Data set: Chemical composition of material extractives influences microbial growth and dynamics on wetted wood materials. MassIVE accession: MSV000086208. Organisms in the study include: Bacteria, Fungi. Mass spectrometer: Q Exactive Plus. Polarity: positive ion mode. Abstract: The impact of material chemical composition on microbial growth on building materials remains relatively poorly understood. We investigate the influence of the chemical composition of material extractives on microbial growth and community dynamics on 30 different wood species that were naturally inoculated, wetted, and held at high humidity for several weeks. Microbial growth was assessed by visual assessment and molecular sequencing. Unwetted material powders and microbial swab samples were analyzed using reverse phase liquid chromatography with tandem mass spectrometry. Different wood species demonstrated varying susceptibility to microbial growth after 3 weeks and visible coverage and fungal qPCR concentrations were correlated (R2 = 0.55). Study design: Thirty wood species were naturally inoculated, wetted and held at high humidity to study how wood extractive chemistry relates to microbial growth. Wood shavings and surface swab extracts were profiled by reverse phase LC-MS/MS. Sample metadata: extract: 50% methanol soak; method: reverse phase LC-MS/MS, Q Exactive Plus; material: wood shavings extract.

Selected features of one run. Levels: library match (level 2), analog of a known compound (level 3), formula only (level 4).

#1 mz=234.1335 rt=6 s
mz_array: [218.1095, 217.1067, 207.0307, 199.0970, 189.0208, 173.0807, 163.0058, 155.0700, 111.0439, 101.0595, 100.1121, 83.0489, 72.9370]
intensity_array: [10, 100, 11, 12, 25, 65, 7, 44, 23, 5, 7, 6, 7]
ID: Ion formula C10H20NO5+; adduct and structure open.
Annotated peaks: 83.0489: C5H7O+; 101.0595: C5H9O2+; 111.0439: C6H7O2+; 155.0700: C8H11O3+; 173.0807: C8H13O4+; 199.0970: C10H15O4+; 217.1067: C10H17O5+

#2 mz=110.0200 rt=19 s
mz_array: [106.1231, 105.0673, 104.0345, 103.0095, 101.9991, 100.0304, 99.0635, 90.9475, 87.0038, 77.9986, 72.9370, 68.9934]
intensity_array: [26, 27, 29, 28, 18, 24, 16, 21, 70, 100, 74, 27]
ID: Not annotated.

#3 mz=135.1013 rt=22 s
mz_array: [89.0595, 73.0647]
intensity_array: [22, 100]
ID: Ion formula C6H15O3+; adduct and structure open.
Annotated peaks: 73.0647: C4H9O+; 89.0595: C4H9O2+

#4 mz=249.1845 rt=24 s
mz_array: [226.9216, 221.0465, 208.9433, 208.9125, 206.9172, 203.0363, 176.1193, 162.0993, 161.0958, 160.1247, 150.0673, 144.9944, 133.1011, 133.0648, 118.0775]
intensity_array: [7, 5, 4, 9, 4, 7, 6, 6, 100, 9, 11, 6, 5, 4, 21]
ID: Likely formula C16H24O2 ([M+H]+, ion C16H25O2+).
Annotated peaks: 118.0775: C9H10+•; 133.0648: C9H9O+; 133.1011: C10H13+; 150.0673: C9H10O2+•; 161.0958: C11H13O+

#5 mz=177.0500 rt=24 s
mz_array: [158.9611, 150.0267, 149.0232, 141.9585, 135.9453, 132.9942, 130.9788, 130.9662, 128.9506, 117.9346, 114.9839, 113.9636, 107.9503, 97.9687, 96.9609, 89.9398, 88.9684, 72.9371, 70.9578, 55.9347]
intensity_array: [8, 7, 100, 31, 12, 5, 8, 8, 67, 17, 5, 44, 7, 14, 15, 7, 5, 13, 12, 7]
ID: No confident match or formula.

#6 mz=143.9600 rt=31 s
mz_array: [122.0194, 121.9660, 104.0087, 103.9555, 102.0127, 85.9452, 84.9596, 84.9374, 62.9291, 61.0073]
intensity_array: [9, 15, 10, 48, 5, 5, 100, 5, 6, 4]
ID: Unknown.

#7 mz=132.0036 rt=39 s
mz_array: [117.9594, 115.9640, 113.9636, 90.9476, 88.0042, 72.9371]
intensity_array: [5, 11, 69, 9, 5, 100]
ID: Not annotated.

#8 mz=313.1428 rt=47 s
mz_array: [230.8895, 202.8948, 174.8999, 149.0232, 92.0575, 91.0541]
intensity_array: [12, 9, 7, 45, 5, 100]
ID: [M+H]+ of C19H20O4: Benzyl butyl phthalate, CCCCOC(=O)c1ccccc1C(=O)OCc1ccccc1, or an isomer much like it. Likely class: Benzene and substituted derivatives.
Candidates for C19H20O4 [M+H]+, with the chance of each: 0.47 Benzyl butyl phthalate, CCCCOC(=O)c1ccccc1C(=O)OCc1ccccc1; 0.53 something else
Annotated peaks: 91.0541: C7H7+; 149.0232: C8H5O3+

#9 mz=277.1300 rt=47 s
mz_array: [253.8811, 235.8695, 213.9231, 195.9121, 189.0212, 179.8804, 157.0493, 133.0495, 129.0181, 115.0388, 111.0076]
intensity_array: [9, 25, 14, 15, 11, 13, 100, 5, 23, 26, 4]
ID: Unknown.

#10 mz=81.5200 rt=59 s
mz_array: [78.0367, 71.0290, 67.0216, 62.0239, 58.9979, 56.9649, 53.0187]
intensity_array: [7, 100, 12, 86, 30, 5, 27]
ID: No confident match or formula.

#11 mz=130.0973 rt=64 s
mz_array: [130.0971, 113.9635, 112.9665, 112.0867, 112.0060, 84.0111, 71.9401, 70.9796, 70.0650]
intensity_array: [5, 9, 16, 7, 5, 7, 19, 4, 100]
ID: Ion formula C5H12N3O+; adduct and structure open. May be an in-source fragment.
Annotated peaks: 70.0650: C4H8N+; 112.0867: C5H10N3+; 130.0971: C5H12N3O+ precursor

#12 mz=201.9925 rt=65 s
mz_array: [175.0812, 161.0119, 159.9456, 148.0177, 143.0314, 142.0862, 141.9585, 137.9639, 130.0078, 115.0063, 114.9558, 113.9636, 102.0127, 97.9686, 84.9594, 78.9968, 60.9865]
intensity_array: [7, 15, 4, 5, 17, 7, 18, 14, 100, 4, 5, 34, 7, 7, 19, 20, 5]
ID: Unassigned.

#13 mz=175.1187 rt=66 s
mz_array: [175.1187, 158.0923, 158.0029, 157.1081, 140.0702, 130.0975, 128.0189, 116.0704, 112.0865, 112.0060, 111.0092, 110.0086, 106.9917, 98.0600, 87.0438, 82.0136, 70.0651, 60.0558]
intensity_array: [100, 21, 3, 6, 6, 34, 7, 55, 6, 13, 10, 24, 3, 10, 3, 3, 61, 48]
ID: [M+H]+ of C6H14N4O2. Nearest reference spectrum Arginine, N=C(N)NCCCC(N)C(=O)O; the fit is partial, so an isomer is as likely.
Annotated peaks: 70.0651: C4H8N+; 98.0600: C5H8NO+; 112.0865: C5H10N3+; 116.0704: C5H10NO2+; 130.0975: C5H12N3O+; 157.1081: C6H13N4O+; 158.0923: C6H12N3O2+; 175.1187: C6H15N4O2+ precursor

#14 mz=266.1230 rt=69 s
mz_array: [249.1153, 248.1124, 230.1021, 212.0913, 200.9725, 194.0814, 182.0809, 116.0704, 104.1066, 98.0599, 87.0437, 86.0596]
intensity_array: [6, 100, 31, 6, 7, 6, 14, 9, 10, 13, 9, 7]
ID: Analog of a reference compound (O=CC(NCC(O)CO)C(O)C(O)C(O)CO); mass difference +12.0000, +C. Formula C10H19NO7, [M+H]+. The link is tentative.
Annotated peaks: 86.0596: C4H8NO+; 98.0599: C5H8NO+; 116.0704: C5H10NO2+; 182.0809: C9H12NO3+; 194.0814: C10H12NO3+; 212.0913: C10H14NO4+; 230.1021: C10H16NO5+; 248.1124: C10H18NO6+

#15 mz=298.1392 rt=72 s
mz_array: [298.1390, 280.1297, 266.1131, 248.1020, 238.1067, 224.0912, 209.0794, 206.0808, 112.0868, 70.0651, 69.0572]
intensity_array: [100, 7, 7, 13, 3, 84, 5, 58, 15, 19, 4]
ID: Ion formula C13H20N3O5+; adduct and structure open.
Annotated peaks: 70.0651: C4H8N+; 112.0868: C5H10N3+; 206.0808: C11H12NO3+; 224.0912: C11H14NO4+; 238.1067: C12H16NO4+; 248.1020: C12H14N3O3+; 266.1131: C12H16N3O4+; 280.1297: C13H18N3O4+; 298.1390: C13H20N3O5+ precursor

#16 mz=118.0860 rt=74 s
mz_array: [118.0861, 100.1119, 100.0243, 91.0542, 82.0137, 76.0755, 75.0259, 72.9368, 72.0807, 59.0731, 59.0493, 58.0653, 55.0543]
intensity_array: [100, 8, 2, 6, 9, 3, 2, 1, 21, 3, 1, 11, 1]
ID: Ion formula C5H12NO2+; adduct and structure open.
Annotated peaks: 55.0543: C4H7+; 58.0653: C3H8N+; 59.0493: C3H7O+; 72.0807: C4H10N+; 76.0755: C3H10NO+; 118.0861: C5H12NO2+ precursor

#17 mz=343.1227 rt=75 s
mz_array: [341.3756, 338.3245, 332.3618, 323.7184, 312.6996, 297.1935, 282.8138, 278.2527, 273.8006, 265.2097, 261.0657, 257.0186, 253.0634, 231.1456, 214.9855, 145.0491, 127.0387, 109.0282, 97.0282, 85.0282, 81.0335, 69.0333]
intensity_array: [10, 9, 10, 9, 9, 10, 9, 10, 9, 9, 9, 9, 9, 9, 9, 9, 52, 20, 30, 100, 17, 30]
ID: Ion formula C12H23O11+; adduct and structure open.
Annotated peaks: 69.0333: C4H5O+; 81.0335: C5H5O+; 85.0282: C4H5O2+; 97.0282: C5H5O2+; 109.0282: C6H5O2+; 127.0387: C6H7O3+; 145.0491: C6H9O4+

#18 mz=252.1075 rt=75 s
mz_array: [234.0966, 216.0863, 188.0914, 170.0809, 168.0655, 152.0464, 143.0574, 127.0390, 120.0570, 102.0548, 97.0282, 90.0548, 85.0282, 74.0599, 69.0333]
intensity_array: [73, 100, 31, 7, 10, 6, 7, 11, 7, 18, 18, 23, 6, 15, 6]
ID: Likely formula C9H17NO7 ([M+H]+, ion C9H18NO7+).
Candidates for C9H17NO7 [M+H]+, with the chance of each: 0.17 N-(1-Deoxy-1-fructosyl)alanine, CC(NCC1(O)OC(CO)C(O)C1O)C(=O)O; 0.11 N-(1-deoxy-fructopyranos-1-yl)-alanine betaine, CC(NCC1(O)OCC(O)C(O)C1O)C(=O)O; 0.06 CC(NCC(=O)C(O)C(O)C(O)CO)C(=O)O; 0.04 CC(NC(C=O)C(O)C(O)C(O)CO)C(=O)O; 0.04 CC(NC1(CO)OCC(O)C(O)C1O)C(=O)O; 0.58 something else
Annotated peaks: 69.0333: C4H5O+; 74.0599: C3H8NO+; 85.0282: C4H5O2+; 90.0548: C3H8NO2+; 97.0282: C5H5O2+; 102.0548: C4H8NO2+; 127.0390: C6H7O3+; 168.0655: C8H10NO3+; 170.0809: C8H12NO3+; 188.0914: C8H14NO4+; 216.0863: C9H14NO5+; 234.0966: C9H16NO6+

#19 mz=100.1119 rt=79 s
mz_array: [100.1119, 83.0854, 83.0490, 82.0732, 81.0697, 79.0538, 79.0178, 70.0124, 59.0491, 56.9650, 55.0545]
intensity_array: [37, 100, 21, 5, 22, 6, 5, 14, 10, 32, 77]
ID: Ion formula C6H14N+; adduct and structure open.
Annotated peaks: 55.0545: C4H7+; 83.0854: C6H11+; 100.1119: C6H14N+ precursor

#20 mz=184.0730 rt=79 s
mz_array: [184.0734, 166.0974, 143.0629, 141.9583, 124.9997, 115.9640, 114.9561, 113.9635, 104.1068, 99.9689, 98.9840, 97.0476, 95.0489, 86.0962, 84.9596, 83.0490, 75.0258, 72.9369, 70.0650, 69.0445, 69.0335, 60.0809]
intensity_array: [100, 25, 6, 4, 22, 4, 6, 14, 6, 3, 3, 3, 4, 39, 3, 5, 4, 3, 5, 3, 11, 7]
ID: Ion formula C5H15NO4P+; adduct and structure open.
Annotated peaks: 60.0809: C3H10N+; 69.0335: C4H5O+; 70.0650: C4H8N+; 83.0490: C5H7O+; 86.0962: C5H12N+; 98.9840: H4O4P+; 104.1068: C5H14NO+; 124.9997: C2H6O4P+; 184.0734: C5H15NO4P+ precursor

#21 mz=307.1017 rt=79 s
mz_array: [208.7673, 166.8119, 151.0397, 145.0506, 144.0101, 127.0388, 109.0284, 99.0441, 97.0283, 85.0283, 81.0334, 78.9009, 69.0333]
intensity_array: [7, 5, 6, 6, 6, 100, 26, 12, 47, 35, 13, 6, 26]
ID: Ion formula C12H19O9+; adduct and structure open.
Annotated peaks: 69.0333: C4H5O+; 81.0334: C5H5O+; 85.0283: C4H5O2+; 97.0283: C5H5O2+; 99.0441: C5H7O2+; 109.0284: C6H5O2+; 127.0388: C6H7O3+; 151.0397: C8H7O3+

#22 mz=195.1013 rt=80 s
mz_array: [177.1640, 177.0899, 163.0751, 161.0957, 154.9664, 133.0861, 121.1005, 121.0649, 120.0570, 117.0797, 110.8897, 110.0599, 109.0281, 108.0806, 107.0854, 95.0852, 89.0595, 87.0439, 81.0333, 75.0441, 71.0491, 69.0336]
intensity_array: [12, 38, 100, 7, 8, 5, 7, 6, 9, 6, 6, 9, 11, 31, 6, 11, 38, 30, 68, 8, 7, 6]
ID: Ion formula C11H15O3+; adduct and structure open.
Annotated peaks: 69.0336: C4H5O+; 71.0491: C4H7O+; 75.0441: C3H7O2+; 81.0333: C5H5O+; 87.0439: C4H7O2+; 95.0852: C7H11+; 107.0854: C8H11+; 109.0281: C6H5O2+; 121.0649: C8H9O+; 121.1005: C9H13+; 163.0751: C10H11O2+; 177.0899: C11H13O2+

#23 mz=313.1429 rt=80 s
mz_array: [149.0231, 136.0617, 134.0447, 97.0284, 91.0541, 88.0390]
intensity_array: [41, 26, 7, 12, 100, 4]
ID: [M+H]+ of C19H20O4: Benzyl butyl phthalate, CCCCOC(=O)c1ccccc1C(=O)OCc1ccccc1, or an isomer much like it. Likely class: Benzene and substituted derivatives.
Candidates for C19H20O4 [M+H]+, with the chance of each: 0.46 Benzyl butyl phthalate, CCCCOC(=O)c1ccccc1C(=O)OCc1ccccc1; 0.54 something else
Annotated peaks: 91.0541: C7H7+; 97.0284: C5H5O2+; 149.0231: C8H5O3+

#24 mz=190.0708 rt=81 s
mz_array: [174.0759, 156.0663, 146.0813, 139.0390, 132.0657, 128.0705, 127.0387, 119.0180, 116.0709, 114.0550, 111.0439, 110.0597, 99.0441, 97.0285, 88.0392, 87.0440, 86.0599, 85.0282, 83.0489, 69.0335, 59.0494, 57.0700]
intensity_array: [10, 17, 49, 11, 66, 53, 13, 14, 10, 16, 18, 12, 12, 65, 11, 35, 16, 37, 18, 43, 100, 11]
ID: Ion formula C7H12NO5+; adduct and structure open.
Annotated peaks: 57.0700: C4H9+; 59.0494: C3H7O+; 69.0335: C4H5O+; 83.0489: C5H7O+; 85.0282: C4H5O2+; 86.0599: C4H8NO+; 87.0440: C4H7O2+; 88.0392: C3H6NO2+; 97.0285: C5H5O2+; 99.0441: C5H7O2+; 110.0597: C6H8NO+; 111.0439: C6H7O2+; 114.0550: C5H8NO2+; 116.0709: C5H10NO2+; 127.0387: C6H7O3+; 128.0705: C6H10NO2+; 132.0657: C5H10NO3+; 146.0813: C6H12NO3+

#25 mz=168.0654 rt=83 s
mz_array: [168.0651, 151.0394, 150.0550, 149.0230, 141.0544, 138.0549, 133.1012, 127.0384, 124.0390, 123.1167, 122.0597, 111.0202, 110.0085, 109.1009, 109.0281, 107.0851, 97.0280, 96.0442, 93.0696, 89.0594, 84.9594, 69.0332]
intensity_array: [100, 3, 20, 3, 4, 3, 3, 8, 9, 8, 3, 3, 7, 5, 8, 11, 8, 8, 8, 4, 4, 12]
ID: Ion formula C8H10NO3+; adduct and structure open.
Annotated peaks: 69.0332: C4H5O+; 93.0696: C7H9+; 96.0442: C5H6NO+; 97.0280: C5H5O2+; 109.0281: C6H5O2+; 122.0597: C7H8NO+; 124.0390: C6H6NO2+; 127.0384: C6H7O3+; 138.0549: C7H8NO2+; 141.0544: C7H9O3+; 150.0550: C8H8NO2+; 151.0394: C8H7O3+; 168.0651: C8H10NO3+ precursor
